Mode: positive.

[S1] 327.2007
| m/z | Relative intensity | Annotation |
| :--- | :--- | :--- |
| 87.0439 | 5 | C4H7O2+ |
| 89.0603 | 50 | C4H9O2+ |
| 105.0334 | 4 |  |
| 133.0852 | 100 | C6H13O3+ |
| 143.0823 | 4 |  |
| 177.1116 | 32 | C8H17O4+ |
| 178.1131 | 3 |  |
| 197.0167 | 3 |  |
| 205.0900 | 5 |  |
| 221.1387 | 10 | C10H21O5+ |
| 229.0736 | 7 |  |
| 239.1473 | 11 | C10H23O6+ loss of C4H8O2 |
| 265.1576 | 6 |  |
| 283.1714 | 7 |  |
| 291.1838 | 3 |  |
| 325.1614 | 5 |  |
| 327.2026 | 73 | C14H31O8+ (precursor) |
-> Best structure, with high confidence: heptaethylene glycol, OCCOCCOCCOCCOCCOCCOCCO (C14H30O8, [M+H]+). Likely class: Organooxygen compounds. Confidence 0.92. tR 2.1 min.
Structure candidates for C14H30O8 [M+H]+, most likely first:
heptaethylene glycol, OCCOCCOCCOCCOCCOCCOCCO, p=0.92
other, p=0.08

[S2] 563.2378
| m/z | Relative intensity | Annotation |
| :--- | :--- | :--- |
| 197.0475 | 3 |  |
| 209.0496 | 6 |  |
| 227.0590 | 19 |  |
| 245.0715 | 45 |  |
| 246.0782 | 4 |  |
| 247.0735 | 3 |  |
| 263.0798 | 28 | C16H11N2O2+ |
| 264.0835 | 4 |  |
| 267.1586 | 3 |  |
| 285.1270 | 3 |  |
| 301.0944 | 28 | C16H15NO5+• |
| 302.0896 | 4 |  |
| 319.1054 | 83 |  |
| 320.1099 | 20 |  |
| 321.1048 | 3 |  |
| 337.1029 | 3 |  |
| 563.2372 | 100 | C32H33F2N2O5+ (precursor) |
-> Formula only (level 4): C32H32F2N2O5, [M+H]+. tR 2.9 min.

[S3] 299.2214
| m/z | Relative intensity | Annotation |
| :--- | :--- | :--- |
| 105.0333 | 15 | C7H5O+ |
| 120.0895 | 7 |  |
| 123.1192 | 9 |  |
| 125.0985 | 6 |  |
| 137.0953 | 12 | C9H13O+ |
| 139.1098 | 7 |  |
| 149.1357 | 8 |  |
| 165.1293 | 12 |  |
| 177.1275 | 7 |  |
| 183.1405 | 6 |  |
| 203.2236 | 6 |  |
| 219.0377 | 10 |  |
| 230.0985 | 8 |  |
| 263.1965 | 19 |  |
| 279.2288 | 21 |  |
| 280.2296 | 12 |  |
| 281.2092 | 100 | C17H29O3+ loss of H2O |
| 297.2381 | 12 |  |
-> Ion formula C17H31O4+; adduct and structure open. Confidence 0.95. tR 5.1 min.

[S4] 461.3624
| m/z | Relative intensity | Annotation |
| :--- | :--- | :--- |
| 81.0728 | 13 |  |
| 101.0709 | 8 |  |
| 131.0884 | 9 |  |
| 139.1457 | 8 |  |
| 155.0877 | 11 |  |
| 171.1185 | 10 |  |
| 177.0974 | 12 |  |
| 211.1506 | 9 |  |
| 239.1810 | 11 |  |
| 379.3374 | 13 | C28H43+ loss of CH6O4 |
| 397.3439 | 12 | C28H45O+ loss of CH2O2 + H2O |
| 425.3408 | 100 | C29H45O2+ loss of 2 H2O |
| 426.3461 | 16 |  |
| 427.3510 | 13 |  |
| 440.3585 | 9 |  |
| 443.3567 | 16 |  |
| 459.2878 | 9 |  |
| 459.3418 | 21 |  |
-> Ion formula C29H49O4+; adduct and structure open. Confidence 0.98. tR 7.1 min.

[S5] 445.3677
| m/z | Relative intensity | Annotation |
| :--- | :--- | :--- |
| 128.0702 | 8 |  |
| 161.1317 | 11 | C12H17+ |
| 173.0956 | 10 | C12H13O+ |
| 186.9227 | 9 |  |
| 191.1033 | 20 |  |
| 248.2482 | 12 |  |
| 251.1273 | 8 |  |
| 269.1924 | 11 |  |
| 287.1960 | 14 |  |
| 381.3291 | 9 |  |
| 409.3460 | 16 | C29H45O+ loss of 2 H2O |
| 425.3557 | 9 |  |
| 427.3548 | 100 | C29H47O2+ loss of H2O |
| 428.3652 | 20 | C29H48O2+• |
| 443.2610 | 15 |  |
| 443.3088 | 19 |  |
| 443.3370 | 26 |  |
| 445.3698 | 40 | C29H49O3+ (precursor) |
-> Ion formula C29H49O3+; adduct and structure open. Confidence 0.97. tR 7.4 min.
Structure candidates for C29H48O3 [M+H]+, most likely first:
CCC(CCC(C)C1CCC2C1(C)CCC1C23C=CC2(CC(O)CCC12C)OO3)C(C)C, p=0.20
CC(C)C(C)C(C)CC(C)C1CCC2C1(C)CCC1C23C=CC2(CC(O)CCC12C)OO3, p=0.05
3b,5-dihydroxy-5a-stigmast-7-en-6-one, CCC(CCC(C)C1CCC2C3=CC(=O)C4(O)CC(O)CCC4(C)C3CCC21C)C(C)C, p=0.04
other, p=0.71

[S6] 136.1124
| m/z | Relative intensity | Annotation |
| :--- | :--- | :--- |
| 121.0890 | 16 | C8H11N+• |
| 122.0943 | 2 |  |
| 134.0970 | 4 |  |
| 136.1113 | 100 | C9H14N+ (precursor) |
-> Ion formula C9H14N+; adduct and structure open. Confidence 1.00. tR 8.5 min.

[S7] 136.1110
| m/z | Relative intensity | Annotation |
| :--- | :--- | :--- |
| 119.0869 | 5 |  |
| 121.0884 | 10 | C8H11N+• |
| 134.0936 | 2 |  |
| 136.1112 | 100 | C9H14N+ (precursor) |
-> Ion formula C9H14N+; adduct and structure open. Confidence 0.92. tR 8.5 min.

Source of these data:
Organism: Homo sapiens
Mass spectrometer: maXis
Study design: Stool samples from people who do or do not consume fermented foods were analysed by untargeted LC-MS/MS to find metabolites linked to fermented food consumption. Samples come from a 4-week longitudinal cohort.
Material: feces
Title: Danone fermentation study
Repository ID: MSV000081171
